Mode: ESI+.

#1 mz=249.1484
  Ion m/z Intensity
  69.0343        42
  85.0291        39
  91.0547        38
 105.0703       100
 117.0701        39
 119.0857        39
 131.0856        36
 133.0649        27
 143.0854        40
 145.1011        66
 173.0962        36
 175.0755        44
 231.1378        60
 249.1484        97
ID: Ion C15H21O3+, likely [M+H]+ of C15H20O3; structure open. (p = 0.84). Energy setting: 27.5.
Possible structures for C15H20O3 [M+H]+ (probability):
  C=C1C(=O)OC2CC3(C)C(CCC(C)=O)C3CC12: 15%
  C=C1C(=O)OC2CC(C)C(CCC(C)=O)=CCC12: 10%
  parthenolide, C=C1C(=O)OC2C1CCC(C)=CCCC1(C)OC21: 5%
  inuviscolide, C=C1C(=O)OC2CC(=C)C3CCC(C)(O)C3CC12: 3%
  none of these: 67%
Peaks:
  69.0343: C4H5O+
  85.0291: C4H5O2+
  91.0547: C7H7+
  105.0703: C8H9+
  117.0701: C9H9+
  119.0857: C9H11+
  131.0856: C10H11+
  133.0649: C9H9O+
  143.0854: C11H11+
  145.1011: C11H13+
  173.0962: C12H13O+ (C3H8O2 lost)
  175.0755: C11H11O2+ (C4H10O lost)
  231.1378: C15H19O2+ (H2O lost)
  249.1484: C15H21O3+ (precursor)

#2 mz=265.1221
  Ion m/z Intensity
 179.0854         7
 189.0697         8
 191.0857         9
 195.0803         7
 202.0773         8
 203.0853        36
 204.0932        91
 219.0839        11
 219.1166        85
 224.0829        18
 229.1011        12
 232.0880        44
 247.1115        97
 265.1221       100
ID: Composition C18H17O2+; not identified further. (p = 1.00). Energy setting: 27.5.
Peaks:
  179.0854: C14H11+ (C4H6O2 lost)
  189.0697: C15H9+ (C3H8O2 lost)
  191.0857: C15H11+ (C3H6O2 lost)
  195.0803: C14H11O+ (C4H6O lost)
  203.0853: C16H11+ (C2H6O2 lost)
  204.0932: C16H12+•
  219.1166: C17H15+ (CH2O2 lost)
  224.0829: C15H12O2+•
  229.1011: C18H13+ (2 H2O lost)
  232.0880: C17H12O+•
  247.1115: C18H15O+ (H2O lost)
  265.1221: C18H17O2+ (precursor)

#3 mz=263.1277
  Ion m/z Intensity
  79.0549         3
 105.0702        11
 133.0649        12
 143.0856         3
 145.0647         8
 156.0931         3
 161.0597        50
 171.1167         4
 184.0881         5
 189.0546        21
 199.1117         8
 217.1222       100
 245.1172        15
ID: Ion C15H19O4+, likely [M+H]+ of C15H18O4; structure open. (p = 0.94). Energy setting: 27.5.
Peaks:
  105.0702: C8H9+
  133.0649: C9H9O+
  145.0647: C10H9O+
  161.0597: C10H9O2+
  171.1167: C13H15+ (C2H4O4 lost)
  189.0546: C11H9O3+ (C4H10O lost)
  199.1117: C14H15O+ (CH2O2 + H2O lost)
  217.1222: C14H17O2+ (CH2O2 lost)
  245.1172: C15H17O3+ (H2O lost)

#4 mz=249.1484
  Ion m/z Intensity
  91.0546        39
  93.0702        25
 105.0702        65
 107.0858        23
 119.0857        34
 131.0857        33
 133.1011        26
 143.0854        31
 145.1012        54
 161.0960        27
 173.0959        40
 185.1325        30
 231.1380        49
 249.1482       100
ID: Composition C15H21O3+; not identified further. (p = 1.00). Energy setting: 27.5.
Peaks:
  91.0546: C7H7+
  93.0702: C7H9+
  105.0702: C8H9+
  107.0858: C8H11+
  119.0857: C9H11+
  131.0857: C10H11+
  133.1011: C10H13+
  143.0854: C11H11+
  145.1012: C11H13+
  161.0960: C11H13O+ (C4H8O2 lost)
  173.0959: C12H13O+ (C3H8O2 lost)
  185.1325: C14H17+ (CH2O2 + H2O lost)
  231.1380: C15H19O2+ (H2O lost)
  249.1482: C15H21O3+ (precursor)

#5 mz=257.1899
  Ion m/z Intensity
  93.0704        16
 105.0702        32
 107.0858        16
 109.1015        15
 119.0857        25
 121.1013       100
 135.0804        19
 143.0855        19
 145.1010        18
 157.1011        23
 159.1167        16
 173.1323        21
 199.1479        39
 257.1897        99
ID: Composition C18H25O+; not identified further. Class: Prenol lipids. (p = 1.00). Energy setting: 27.5.
Peaks:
  93.0704: C7H9+
  105.0702: C8H9+
  107.0858: C8H11+
  109.1015: C8H13+
  119.0857: C9H11+
  121.1013: C9H13+
  135.0804: C9H11O+
  143.0855: C11H11+
  145.1010: C11H13+
  157.1011: C12H13+
  159.1167: C12H15+ (C6H10O lost)
  173.1323: C13H17+ (C5H8O lost)
  199.1479: C15H19+ (C3H6O lost)
  257.1897: C18H25O+ (precursor)

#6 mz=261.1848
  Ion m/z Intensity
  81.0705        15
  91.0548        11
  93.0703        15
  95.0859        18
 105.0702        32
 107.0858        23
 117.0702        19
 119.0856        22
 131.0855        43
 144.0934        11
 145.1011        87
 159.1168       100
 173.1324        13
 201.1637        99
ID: Composition C17H25O2+; not identified further. Class: Prenol lipids. (p = 1.00). Energy setting: 27.5.
Peaks:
  81.0705: C6H9+
  91.0548: C7H7+
  93.0703: C7H9+
  95.0859: C7H11+
  105.0702: C8H9+
  107.0858: C8H11+
  117.0702: C9H9+
  119.0856: C9H11+
  131.0855: C10H11+
  144.0934: C11H12+•
  145.1011: C11H13+
  159.1168: C12H15+
  173.1324: C13H17+ (C4H8O2 lost)
  201.1637: C15H21+ (C2H4O2 lost)

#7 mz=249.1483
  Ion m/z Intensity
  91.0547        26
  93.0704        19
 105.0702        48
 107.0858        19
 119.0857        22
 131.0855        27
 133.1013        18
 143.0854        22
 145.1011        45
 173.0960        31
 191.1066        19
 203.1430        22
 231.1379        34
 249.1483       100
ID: Composition C15H21O3+; not identified further. (p = 1.00). Energy setting: 27.5.
Peaks:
  91.0547: C7H7+
  93.0704: C7H9+
  105.0702: C8H9+
  107.0858: C8H11+
  119.0857: C9H11+
  131.0855: C10H11+
  133.1013: C10H13+
  143.0854: C11H11+
  145.1011: C11H13+
  173.0960: C12H13O+ (C3H8O2 lost)
  191.1066: C12H15O2+ (C3H6O lost)
  203.1430: C14H19O+ (CH2O2 lost)
  231.1379: C15H19O2+ (H2O lost)
  249.1483: C15H21O3+ (precursor)

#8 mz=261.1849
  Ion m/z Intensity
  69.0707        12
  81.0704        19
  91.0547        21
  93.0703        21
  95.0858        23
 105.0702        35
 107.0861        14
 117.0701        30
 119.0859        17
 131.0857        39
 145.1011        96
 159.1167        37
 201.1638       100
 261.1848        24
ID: Composition C17H25O2+; not identified further. Class: Prenol lipids. (p = 1.00). Energy setting: 27.5.
Peaks:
  69.0707: C5H9+
  81.0704: C6H9+
  91.0547: C7H7+
  93.0703: C7H9+
  95.0858: C7H11+
  105.0702: C8H9+
  107.0861: C8H11+
  117.0701: C9H9+
  119.0859: C9H11+
  131.0857: C10H11+
  145.1011: C11H13+
  159.1167: C12H15+
  201.1638: C15H21+ (C2H4O2 lost)
  261.1848: C17H25O2+ (precursor)

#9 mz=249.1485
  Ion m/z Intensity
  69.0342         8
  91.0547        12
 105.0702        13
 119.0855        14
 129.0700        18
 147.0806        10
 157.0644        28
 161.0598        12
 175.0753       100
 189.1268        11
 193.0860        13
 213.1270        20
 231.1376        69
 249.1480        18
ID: Ion C15H21O3+, likely [M+H]+ of C15H20O3; structure open. (p = 0.85). Energy setting: 27.5.
Peaks:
  69.0342: C4H5O+
  91.0547: C7H7+
  105.0702: C8H9+
  119.0855: C9H11+
  129.0700: C10H9+
  147.0806: C10H11O+
  161.0598: C10H9O2+ (C5H12O lost)
  175.0753: C11H11O2+ (C4H10O lost)
  189.1268: C13H17O+ (C2H4O2 lost)
  193.0860: C11H13O3+ (C4H8 lost)
  213.1270: C15H17O+ (2 H2O lost)
  231.1376: C15H19O2+ (H2O lost)
  249.1480: C15H21O3+ (precursor)

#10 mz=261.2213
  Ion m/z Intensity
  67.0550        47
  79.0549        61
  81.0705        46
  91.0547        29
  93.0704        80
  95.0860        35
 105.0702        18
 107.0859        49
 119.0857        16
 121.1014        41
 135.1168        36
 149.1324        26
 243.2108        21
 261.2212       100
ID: Composition C18H29O+; not identified further. (p = 1.00). Energy setting: 27.5.
Peaks:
  67.0550: C5H7+
  79.0549: C6H7+
  81.0705: C6H9+
  91.0547: C7H7+
  93.0704: C7H9+
  95.0860: C7H11+
  105.0702: C8H9+
  107.0859: C8H11+
  119.0857: C9H11+
  121.1014: C9H13+
  135.1168: C10H15+
  149.1324: C11H17+
  243.2108: C18H27+ (H2O lost)
  261.2212: C18H29O+ (precursor)

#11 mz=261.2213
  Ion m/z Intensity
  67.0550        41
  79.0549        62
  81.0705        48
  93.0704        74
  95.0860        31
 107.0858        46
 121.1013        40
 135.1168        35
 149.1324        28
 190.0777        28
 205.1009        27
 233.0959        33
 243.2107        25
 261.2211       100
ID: Composition C18H29O+; not identified further. (p = 1.00). Energy setting: 27.5.
Peaks:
  67.0550: C5H7+
  79.0549: C6H7+
  81.0705: C6H9+
  93.0704: C7H9+
  95.0860: C7H11+
  107.0858: C8H11+
  121.1013: C9H13+
  135.1168: C10H15+
  149.1324: C11H17+
  243.2107: C18H27+ (H2O lost)
  261.2211: C18H29O+ (precursor)

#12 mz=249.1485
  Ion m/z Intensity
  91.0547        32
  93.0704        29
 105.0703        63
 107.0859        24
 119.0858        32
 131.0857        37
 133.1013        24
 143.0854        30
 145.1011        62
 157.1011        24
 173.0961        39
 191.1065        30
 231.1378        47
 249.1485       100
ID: Composition C15H21O3+; not identified further. (p = 1.00). Energy setting: 27.5.
Peaks:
  91.0547: C7H7+
  93.0704: C7H9+
  105.0703: C8H9+
  107.0859: C8H11+
  119.0858: C9H11+
  131.0857: C10H11+
  133.1013: C10H13+
  143.0854: C11H11+
  145.1011: C11H13+
  157.1011: C12H13+ (C3H8O3 lost)
  173.0961: C12H13O+ (C3H8O2 lost)
  191.1065: C12H15O2+ (C3H6O lost)
  231.1378: C15H19O2+ (H2O lost)
  249.1485: C15H21O3+ (precursor)

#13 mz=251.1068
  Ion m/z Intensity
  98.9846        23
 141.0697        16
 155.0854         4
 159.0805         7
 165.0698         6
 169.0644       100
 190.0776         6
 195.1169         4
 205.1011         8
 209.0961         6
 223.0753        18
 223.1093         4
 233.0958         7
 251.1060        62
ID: Composition C17H15O2+; not identified further. (p = 1.00). Energy setting: 27.5.
Peaks:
  141.0697: C11H9+
  155.0854: C12H11+ (C5H4O2 lost)
  159.0805: C11H11O+ (C6H4O lost)
  165.0698: C13H9+ (C4H6O2 lost)
  169.0644: C12H9O+ (C5H6O lost)
  195.1169: C15H15+ (C2O2 lost)
  205.1011: C16H13+ (CH2O2 lost)
  209.0961: C15H13O+ (C2H2O lost)
  223.0753: C15H11O2+ (C2H4 lost)
  233.0958: C17H13O+ (H2O lost)
  251.1060: C17H15O2+ (precursor)

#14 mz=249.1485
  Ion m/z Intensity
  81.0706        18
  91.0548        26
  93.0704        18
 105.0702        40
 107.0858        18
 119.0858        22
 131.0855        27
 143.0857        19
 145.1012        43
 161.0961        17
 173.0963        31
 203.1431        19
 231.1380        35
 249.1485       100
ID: Composition C15H21O3+; not identified further. (p = 1.00). Energy setting: 27.5.
Peaks:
  81.0706: C6H9+
  91.0548: C7H7+
  93.0704: C7H9+
  105.0702: C8H9+
  107.0858: C8H11+
  119.0858: C9H11+
  131.0855: C10H11+
  143.0857: C11H11+
  145.1012: C11H13+
  161.0961: C11H13O+ (C4H8O2 lost)
  173.0963: C12H13O+ (C3H8O2 lost)
  203.1431: C14H19O+ (CH2O2 lost)
  231.1380: C15H19O2+ (H2O lost)
  249.1485: C15H21O3+ (precursor)

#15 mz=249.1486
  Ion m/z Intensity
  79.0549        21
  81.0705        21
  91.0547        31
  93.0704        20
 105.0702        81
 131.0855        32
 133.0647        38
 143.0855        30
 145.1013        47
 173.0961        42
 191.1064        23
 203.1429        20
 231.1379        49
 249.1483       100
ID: Composition C15H21O3+; not identified further. (p = 1.00). Energy setting: 27.5.
Peaks:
  79.0549: C6H7+
  81.0705: C6H9+
  91.0547: C7H7+
  93.0704: C7H9+
  105.0702: C8H9+
  131.0855: C10H11+
  133.0647: C9H9O+
  143.0855: C11H11+
  145.1013: C11H13+
  173.0961: C12H13O+ (C3H8O2 lost)
  191.1064: C12H15O2+ (C3H6O lost)
  203.1429: C14H19O+ (CH2O2 lost)
  231.1379: C15H19O2+ (H2O lost)
  249.1483: C15H21O3+ (precursor)

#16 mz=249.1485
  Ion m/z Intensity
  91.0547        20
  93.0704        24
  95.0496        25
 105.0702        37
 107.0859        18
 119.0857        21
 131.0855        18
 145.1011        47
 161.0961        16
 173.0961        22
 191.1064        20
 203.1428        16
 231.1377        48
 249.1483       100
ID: Ion C15H21O3+, likely [M+H]+ of C15H20O3; structure open. (p = 0.94). Energy setting: 27.5.
Peaks:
  91.0547: C7H7+
  93.0704: C7H9+
  95.0496: C6H7O+
  105.0702: C8H9+
  107.0859: C8H11+
  119.0857: C9H11+
  131.0855: C10H11+
  145.1011: C11H13+
  161.0961: C11H13O+ (C4H8O2 lost)
  173.0961: C12H13O+ (C3H8O2 lost)
  191.1064: C12H15O2+ (C3H6O lost)
  203.1428: C14H19O+ (CH2O2 lost)
  231.1377: C15H19O2+ (H2O lost)
  249.1483: C15H21O3+ (precursor)

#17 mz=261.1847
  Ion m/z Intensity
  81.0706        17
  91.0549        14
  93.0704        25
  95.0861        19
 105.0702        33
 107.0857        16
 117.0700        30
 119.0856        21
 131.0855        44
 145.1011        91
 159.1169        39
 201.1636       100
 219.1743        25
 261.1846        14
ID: Composition C17H25O2+; not identified further. Class: Prenol lipids. (p = 1.00). Energy setting: 27.5.
Peaks:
  81.0706: C6H9+
  91.0549: C7H7+
  93.0704: C7H9+
  95.0861: C7H11+
  105.0702: C8H9+
  107.0857: C8H11+
  117.0700: C9H9+
  119.0856: C9H11+
  131.0855: C10H11+
  145.1011: C11H13+
  159.1169: C12H15+
  201.1636: C15H21+ (C2H4O2 lost)
  219.1743: C15H23O+ (C2H2O lost)
  261.1846: C17H25O2+ (precursor)

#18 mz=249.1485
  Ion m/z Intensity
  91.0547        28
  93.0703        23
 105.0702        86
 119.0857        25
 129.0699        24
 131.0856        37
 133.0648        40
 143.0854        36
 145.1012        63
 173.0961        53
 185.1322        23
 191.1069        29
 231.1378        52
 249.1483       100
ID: Ion C15H21O3+, likely [M+H]+ of C15H20O3; structure open. (p = 0.92). Energy setting: 27.5.
Peaks:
  91.0547: C7H7+
  93.0703: C7H9+
  105.0702: C8H9+
  119.0857: C9H11+
  129.0699: C10H9+
  131.0856: C10H11+
  133.0648: C9H9O+
  143.0854: C11H11+
  145.1012: C11H13+
  173.0961: C12H13O+ (C3H8O2 lost)
  185.1322: C14H17+ (CH2O2 + H2O lost)
  191.1069: C12H15O2+ (C3H6O lost)
  231.1378: C15H19O2+ (H2O lost)
  249.1483: C15H21O3+ (precursor)

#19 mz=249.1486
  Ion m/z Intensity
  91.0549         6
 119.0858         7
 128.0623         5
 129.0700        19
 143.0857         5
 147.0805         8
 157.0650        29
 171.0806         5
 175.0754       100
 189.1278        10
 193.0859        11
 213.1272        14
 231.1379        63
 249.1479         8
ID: Ion C15H21O3+, likely [M+H]+ of C15H20O3; structure open. (p = 0.86). Energy setting: 27.5.
Peaks:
  91.0549: C7H7+
  119.0858: C9H11+
  129.0700: C10H9+
  143.0857: C11H11+
  147.0805: C10H11O+
  171.0806: C12H11O+ (C3H10O2 lost)
  175.0754: C11H11O2+ (C4H10O lost)
  189.1278: C13H17O+ (C2H4O2 lost)
  193.0859: C11H13O3+ (C4H8 lost)
  213.1272: C15H17O+ (2 H2O lost)
  231.1379: C15H19O2+ (H2O lost)
  249.1479: C15H21O3+ (precursor)

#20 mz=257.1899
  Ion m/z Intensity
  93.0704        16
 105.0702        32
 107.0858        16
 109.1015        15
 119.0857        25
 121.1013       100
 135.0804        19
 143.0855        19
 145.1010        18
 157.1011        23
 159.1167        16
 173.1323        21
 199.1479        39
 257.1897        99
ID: Composition C18H25O+; not identified further. Class: Prenol lipids. (p = 1.00). Energy setting: 27.5.
Peaks:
  93.0704: C7H9+
  105.0702: C8H9+
  107.0858: C8H11+
  109.1015: C8H13+
  119.0857: C9H11+
  121.1013: C9H13+
  135.0804: C9H11O+
  143.0855: C11H11+
  145.1010: C11H13+
  157.1011: C12H13+
  159.1167: C12H15+ (C6H10O lost)
  173.1323: C13H17+ (C5H8O lost)
  199.1479: C15H19+ (C3H6O lost)
  257.1897: C18H25O+ (precursor)
